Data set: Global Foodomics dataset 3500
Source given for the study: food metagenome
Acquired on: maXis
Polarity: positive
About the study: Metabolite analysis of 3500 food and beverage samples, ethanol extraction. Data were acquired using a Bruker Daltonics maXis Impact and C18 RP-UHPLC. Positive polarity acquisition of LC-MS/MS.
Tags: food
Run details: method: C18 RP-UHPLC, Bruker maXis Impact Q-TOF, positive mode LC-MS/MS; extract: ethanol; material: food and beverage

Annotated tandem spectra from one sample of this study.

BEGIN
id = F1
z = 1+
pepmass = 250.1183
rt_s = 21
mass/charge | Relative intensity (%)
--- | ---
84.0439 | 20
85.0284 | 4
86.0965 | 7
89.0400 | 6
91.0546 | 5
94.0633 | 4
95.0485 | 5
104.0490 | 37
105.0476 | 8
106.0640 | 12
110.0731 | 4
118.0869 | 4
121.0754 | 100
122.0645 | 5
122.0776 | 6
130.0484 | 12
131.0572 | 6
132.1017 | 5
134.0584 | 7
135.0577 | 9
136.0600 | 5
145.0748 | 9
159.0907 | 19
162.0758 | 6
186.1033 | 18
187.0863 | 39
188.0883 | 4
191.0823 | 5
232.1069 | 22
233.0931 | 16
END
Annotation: Likely formula C12H15N3O3 ([M+H]+, ion C12H16N3O3+). Likely class: Carboxylic acids and derivatives. Estimated probability 0.83.
Assigned peaks: 233.0931 = C12H13N2O3+; 232.1069 = C12H14N3O2+; 191.0823 = C10H11N2O2+; 187.0863 = C11H11N2O+; 186.1033 = C11H12N3+; 159.0907 = C10H11N2+; 145.0748 = C9H9N2+; 134.0584 = C8H8NO+; 130.0484 = C5H8NO3+; 121.0754 = C7H9N2+; 118.0869 = C5H12NO2+; 106.0640 = C7H8N+; 104.0490 = C7H6N+; 95.0485 = C6H7O+; 94.0633 = C6H8N+; 91.0546 = C7H7+; 86.0965 = C5H12N+; 85.0284 = C4H5O2+; 84.0439 = C4H6NO+
Structure candidates, most likely first: 0.19 NC(CCC(=O)NN=Cc1ccccc1)C(=O)O as [M+H]+ (in silico); 0.04 Agaritine, NC(CCC(=O)NNc1ccc(CO)cc1)C(=O)O as [M+H-H2O]+; 0.77 other

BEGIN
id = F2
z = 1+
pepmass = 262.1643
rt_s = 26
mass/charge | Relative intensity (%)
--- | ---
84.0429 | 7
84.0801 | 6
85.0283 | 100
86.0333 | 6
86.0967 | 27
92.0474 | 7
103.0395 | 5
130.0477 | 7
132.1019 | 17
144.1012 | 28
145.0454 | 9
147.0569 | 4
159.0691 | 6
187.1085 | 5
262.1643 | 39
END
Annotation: Level 3: CAR 5:0;O | C12H23NO5 | [M+H]+.
Assigned peaks: 262.1643 = C12H24NO5+ (precursor); 144.1012 = C7H14NO2+; 132.1019 = C6H14NO2+; 130.0477 = C5H8NO3+; 103.0395 = C4H7O3+; 86.0967 = C5H12N+; 85.0283 = C4H5O2+; 84.0801 = C5H10N+; 84.0429 = C4H6NO+

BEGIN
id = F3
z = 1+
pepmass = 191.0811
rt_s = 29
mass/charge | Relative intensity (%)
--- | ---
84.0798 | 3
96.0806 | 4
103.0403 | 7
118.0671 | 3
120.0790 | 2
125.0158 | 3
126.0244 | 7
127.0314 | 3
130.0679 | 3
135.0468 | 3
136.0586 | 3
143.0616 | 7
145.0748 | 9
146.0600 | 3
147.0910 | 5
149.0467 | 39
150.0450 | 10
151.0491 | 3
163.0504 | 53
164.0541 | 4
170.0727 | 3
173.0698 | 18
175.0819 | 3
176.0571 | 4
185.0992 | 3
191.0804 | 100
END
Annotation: Likely formula C10H10N2O2 ([M+H]+, ion C10H11N2O2+). Estimated probability 0.75.
Assigned peaks: 191.0804 = C10H11N2O2+ (precursor); 173.0698 = C10H9N2O+; 163.0504 = C8H7N2O2+; 147.0910 = C9H11N2+; 146.0600 = C9H8NO+; 145.0748 = C9H9N2+; 120.0790 = C8H10N+

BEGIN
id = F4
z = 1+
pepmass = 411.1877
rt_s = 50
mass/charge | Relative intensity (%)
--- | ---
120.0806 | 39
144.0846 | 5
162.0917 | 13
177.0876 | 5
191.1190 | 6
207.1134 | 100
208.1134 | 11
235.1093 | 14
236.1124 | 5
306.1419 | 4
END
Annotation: Likely formula C18H26N4O7 ([M+H]+, ion C18H27N4O7+). Estimated probability 0.93.
Assigned peaks: 306.1419 = C15H20N3O4+; 207.1134 = C11H15N2O2+; 177.0876 = C6H13N2O4+; 162.0917 = C10H12NO+; 120.0806 = C8H10N+
Structure candidates for C18H26N4O7 [M+H]+, most likely first: 0.13 CC(NC(=O)C(Cc1ccccc1)NC(=O)C(N)CO)C(=O)NC(CO)C(=O)O (in silico); 0.87 other

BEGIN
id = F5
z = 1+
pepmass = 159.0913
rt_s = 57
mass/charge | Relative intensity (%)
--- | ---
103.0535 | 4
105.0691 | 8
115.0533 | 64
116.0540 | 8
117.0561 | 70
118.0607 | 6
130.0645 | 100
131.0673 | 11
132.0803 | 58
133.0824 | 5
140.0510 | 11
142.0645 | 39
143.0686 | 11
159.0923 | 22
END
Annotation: Likely formula C10H10N2 ([M+H]+, ion C10H11N2+). Estimated probability 0.94.
Assigned peaks: 159.0923 = C10H11N2+ (precursor); 142.0645 = C10H8N+; 132.0803 = C9H10N+; 130.0645 = C9H8N+; 115.0533 = C9H7+; 105.0691 = C8H9+; 103.0535 = C8H7+
Structure candidates for C10H10N2 [M+H]+, most likely first: 0.39 1,2,3,4-tetrahydropyrrolo[2,3-b]indole, c1ccc2c3c([nH]c2c1)NCC3; 0.10 3-(aziridin-2-yl)-1H-indole, c1ccc2c(C3CN3)c[nH]c2c1; 0.06 2-(1H-indol-3-yl)ethanimine, N=CCc1c[nH]c2ccccc12; 0.45 other

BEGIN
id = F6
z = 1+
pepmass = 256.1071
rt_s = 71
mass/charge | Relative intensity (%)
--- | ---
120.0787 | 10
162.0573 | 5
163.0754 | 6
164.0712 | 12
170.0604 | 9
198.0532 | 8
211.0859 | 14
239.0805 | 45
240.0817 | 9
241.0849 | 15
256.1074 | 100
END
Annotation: Ion formula probably C14H14N3O2+. Estimated probability 0.70.
Assigned peaks: 256.1074 = C14H14N3O2+ (precursor); 239.0805 = C14H11N2O2+; 211.0859 = C13H11N2O+; 198.0532 = C12H8NO2+; 170.0604 = C11H8NO+; 164.0712 = C9H10NO2+; 163.0754 = C10H11O2+; 120.0787 = C8H10N+

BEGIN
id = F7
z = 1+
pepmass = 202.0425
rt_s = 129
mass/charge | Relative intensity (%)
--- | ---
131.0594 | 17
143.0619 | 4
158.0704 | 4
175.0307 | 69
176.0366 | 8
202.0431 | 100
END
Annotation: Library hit: Thiabendazole; C10H7N3S; [M+H]+; c1ccc2[nH]c(-c3cscn3)nc2c1.
Assigned peaks: 202.0431 = C10H8N3S+ (precursor); 175.0307 = C9H7N2S+; 158.0704 = C9H8N3+; 131.0594 = C8H7N2+

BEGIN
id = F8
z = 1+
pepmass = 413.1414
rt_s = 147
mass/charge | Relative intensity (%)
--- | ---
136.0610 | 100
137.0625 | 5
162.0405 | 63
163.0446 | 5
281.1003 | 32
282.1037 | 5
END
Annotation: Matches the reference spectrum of N6-Threonylcarbamoyladenosine. Formula C15H20N6O8, ion [M+H]+, structure CC(O)C(NC(=O)Nc1ncnc2c1ncn2C1OC(CO)C(O)C1O)C(=O)O.
Assigned peaks: 162.0405 = C6H4N5O+

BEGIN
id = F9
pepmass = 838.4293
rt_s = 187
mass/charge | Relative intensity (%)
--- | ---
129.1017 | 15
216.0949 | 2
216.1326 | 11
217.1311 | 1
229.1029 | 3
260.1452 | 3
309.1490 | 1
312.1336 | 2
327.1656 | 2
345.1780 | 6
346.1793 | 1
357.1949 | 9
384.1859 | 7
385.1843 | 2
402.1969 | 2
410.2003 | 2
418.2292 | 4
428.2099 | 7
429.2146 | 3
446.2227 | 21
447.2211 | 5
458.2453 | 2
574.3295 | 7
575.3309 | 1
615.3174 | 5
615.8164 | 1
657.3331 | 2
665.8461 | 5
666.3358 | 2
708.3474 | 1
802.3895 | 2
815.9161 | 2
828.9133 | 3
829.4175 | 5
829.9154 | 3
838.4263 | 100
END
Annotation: No confident match or formula.

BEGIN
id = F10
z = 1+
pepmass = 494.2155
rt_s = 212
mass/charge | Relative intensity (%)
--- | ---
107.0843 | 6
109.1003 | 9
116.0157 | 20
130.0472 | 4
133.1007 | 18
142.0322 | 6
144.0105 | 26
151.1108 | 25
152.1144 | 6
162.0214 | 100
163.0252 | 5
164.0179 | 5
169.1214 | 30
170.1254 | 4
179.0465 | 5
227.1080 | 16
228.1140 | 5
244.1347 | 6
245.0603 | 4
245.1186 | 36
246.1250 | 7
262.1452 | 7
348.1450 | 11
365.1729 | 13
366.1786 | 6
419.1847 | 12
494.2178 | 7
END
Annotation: Likely formula C20H35N3O9S ([M+H]+, ion C20H36N3O9S+). Estimated probability 0.92.
Assigned peaks: 494.2178 = C20H36N3O9S+ (precursor); 419.1847 = C18H31N2O7S+; 365.1729 = C15H29N2O6S+; 262.1452 = C12H24NO3S+; 245.1186 = C12H21O3S+; 244.1347 = C12H22NO2S+; 227.1080 = C12H19O2S+; 179.0465 = C5H11N2O3S+; 169.1214 = C10H17O2+; 164.0179 = C4H6NO6+; 162.0214 = C5H8NO3S+; 151.1108 = C10H15O+; 144.0105 = C5H6NO2S+; 142.0322 = C6H8NOS+; 133.1007 = C10H13+; 116.0157 = C4H6NOS+; 109.1003 = C8H13+; 107.0843 = C8H11+
Structure candidates for C20H35N3O9S [M+H]+, most likely first: 0.18 NC(CCC(=O)NC(CSC(CCCCCCCO)CC(=O)O)C(=O)NCC(=O)O)C(=O)O (in silico); 0.82 other

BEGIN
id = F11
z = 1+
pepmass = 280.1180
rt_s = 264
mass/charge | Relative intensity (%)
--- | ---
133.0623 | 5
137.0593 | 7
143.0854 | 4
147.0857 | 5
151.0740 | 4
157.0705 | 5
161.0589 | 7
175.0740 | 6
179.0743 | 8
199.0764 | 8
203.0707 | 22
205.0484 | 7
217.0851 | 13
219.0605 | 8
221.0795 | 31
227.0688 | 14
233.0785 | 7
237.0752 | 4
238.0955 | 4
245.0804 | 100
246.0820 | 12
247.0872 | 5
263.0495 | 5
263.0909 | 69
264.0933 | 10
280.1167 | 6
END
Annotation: The ion is C14H18NO5+. Estimated probability 1.00.
Assigned peaks: 280.1167 = C14H18NO5+ (precursor); 263.0909 = C14H15O5+; 245.0804 = C14H13O4+; 237.0752 = C12H13O5+; 233.0785 = C13H13O4+; 227.0688 = C14H11O3+; 221.0795 = C12H13O4+; 217.0851 = C13H13O3+; 205.0484 = C11H9O4+; 203.0707 = C12H11O3+; 175.0740 = C11H11O2+; 161.0589 = C10H9O2+; 151.0740 = C9H11O2+; 143.0854 = C11H11+; 137.0593 = C8H9O2+

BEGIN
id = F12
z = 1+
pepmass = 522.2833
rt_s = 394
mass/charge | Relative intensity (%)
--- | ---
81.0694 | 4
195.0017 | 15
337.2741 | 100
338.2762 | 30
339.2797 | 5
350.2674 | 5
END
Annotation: The ion is C24H45NO9P+. Estimated probability 1.00.
Assigned peaks: 350.2674 = C21H36NO3+; 337.2741 = C21H37O3+; 81.0694 = C6H9+
